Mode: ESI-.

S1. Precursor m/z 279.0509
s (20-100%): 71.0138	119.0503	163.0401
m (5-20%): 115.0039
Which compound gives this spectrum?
C13H11O7-; most likely C13H12O7 as [M-H]-. No structure assigned. Class: Cinnamic acids and derivatives. Estimated probability 1.00. Energy setting: 27.5.
Assigned peaks: m/z 163.0401 C9H7O3- | m/z 119.0503 C8H7O- | m/z 115.0039 C4H3O4- | m/z 71.0138 C3H3O2-
Candidates for C13H12O7 [M-H]-, with the chance of each: 2-(p-coumaroyl)malic acid, O=C(O)CC(OC(=O)C=Cc1ccc(O)cc1)C(=O)O, p=0.45 | something else, p=0.55

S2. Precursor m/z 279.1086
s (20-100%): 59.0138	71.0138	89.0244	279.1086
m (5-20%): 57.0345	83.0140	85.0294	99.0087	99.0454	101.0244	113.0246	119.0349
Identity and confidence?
C11H19O8-; most likely C11H20O8 as [M-H]-. No structure assigned. Estimated probability 0.97. Energy setting: 27.5.
Assigned peaks: m/z 279.1086 C11H19O8- precursor | m/z 119.0349 C4H7O4- | m/z 113.0246 C5H5O3- | m/z 101.0244 C4H5O3- | m/z 99.0454 C5H7O2- | m/z 99.0087 C4H3O3- | m/z 89.0244 C3H5O3- | m/z 85.0294 C4H5O2- | m/z 83.0140 C4H3O2- | m/z 71.0138 C3H3O2- | m/z 59.0138 C2H3O2- | m/z 57.0345 C3H5O-

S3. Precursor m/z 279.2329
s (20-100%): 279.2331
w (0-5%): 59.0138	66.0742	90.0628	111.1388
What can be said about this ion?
Ion formula C18H31O2-; adduct and structure open. Estimated probability 0.93. Energy setting: 27.5.
Assigned peaks: m/z 279.2331 C18H31O2- precursor | m/z 59.0138 C2H3O2-

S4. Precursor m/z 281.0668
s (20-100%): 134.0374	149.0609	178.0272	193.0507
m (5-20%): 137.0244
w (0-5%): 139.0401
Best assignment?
C13H13O7-; most likely C13H14O7 as [M-H]-. No structure assigned. Class: Cinnamic acids and derivatives. Estimated probability 0.99. Energy setting: 27.5.
Assigned peaks: m/z 193.0507 C10H9O4- (loss of C3H4O3) | m/z 178.0272 C9H6O4-• | m/z 149.0609 C9H9O2- | m/z 137.0244 C7H5O3- | m/z 134.0374 C8H6O2-•

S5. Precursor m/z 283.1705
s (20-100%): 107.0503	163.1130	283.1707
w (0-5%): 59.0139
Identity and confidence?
C19H23O2-; most likely C19H24O2 as [M-H]-. No structure assigned. Class: Benzene and substituted derivatives. Estimated probability 1.00. Energy setting: 27.5.
Assigned peaks: m/z 283.1707 C19H23O2- precursor | m/z 163.1130 C11H15O- | m/z 107.0503 C7H7O- | m/z 59.0139 C2H3O2-
Candidates for C19H24O2 [M-H]-, with the chance of each: Cc1ccc(O)c(Cc2cc(C)cc(C(C)(C)C)c2O)c1, p=0.39 | 3-butyl-2-[(2-hydroxy-5-methylphenyl)methyl]-4-methylphenol, CCCCc1c(C)ccc(O)c1Cc1cc(C)ccc1O, p=0.03 | something else, p=0.58

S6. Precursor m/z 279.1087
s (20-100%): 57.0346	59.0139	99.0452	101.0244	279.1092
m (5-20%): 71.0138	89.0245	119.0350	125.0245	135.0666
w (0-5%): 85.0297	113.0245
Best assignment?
C11H19O8-; most likely C11H20O8 as [M-H]-. No structure assigned. Estimated probability 0.89. Energy setting: 27.5.
Assigned peaks: m/z 279.1092 C11H19O8- precursor | m/z 135.0666 C5H11O4- | m/z 125.0245 C6H5O3- | m/z 119.0350 C4H7O4- | m/z 101.0244 C4H5O3- | m/z 99.0452 C5H7O2- | m/z 89.0245 C3H5O3- | m/z 85.0297 C4H5O2- | m/z 71.0138 C3H3O2- | m/z 59.0139 C2H3O2- | m/z 57.0346 C3H5O-

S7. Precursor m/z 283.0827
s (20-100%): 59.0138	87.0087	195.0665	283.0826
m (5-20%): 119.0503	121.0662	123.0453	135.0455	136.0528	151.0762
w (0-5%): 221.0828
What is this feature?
Ion formula C13H15O7-; adduct and structure open. Estimated probability 1.00. Energy setting: 27.5.
Assigned peaks: m/z 283.0826 C13H15O7- precursor | m/z 195.0665 C10H11O4- (loss of C3H4O3) | m/z 151.0762 C9H11O2- | m/z 136.0528 C8H8O2-• | m/z 135.0455 C8H7O2- | m/z 123.0453 C7H7O2- | m/z 121.0662 C8H9O- | m/z 119.0503 C8H7O- | m/z 87.0087 C3H3O3- | m/z 59.0138 C2H3O2-

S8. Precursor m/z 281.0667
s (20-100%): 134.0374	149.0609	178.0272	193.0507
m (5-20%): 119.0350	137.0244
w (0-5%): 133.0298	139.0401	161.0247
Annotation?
C13H13O7-; most likely C13H14O7 as [M-H]-. No structure assigned. Class: Cinnamic acids and derivatives. Estimated probability 0.98. Energy setting: 27.5.
Assigned peaks: m/z 193.0507 C10H9O4- (loss of C3H4O3) | m/z 178.0272 C9H6O4-• | m/z 149.0609 C9H9O2- | m/z 137.0244 C7H5O3- | m/z 134.0374 C8H6O2-• | m/z 119.0350 C4H7O4-

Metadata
Study organism: Alsophila spinulosa
Mass spectrometer: Q Exactive
Project: Reference metabolome of Alsophila spinulosa, several tissues, redundant spectra removed
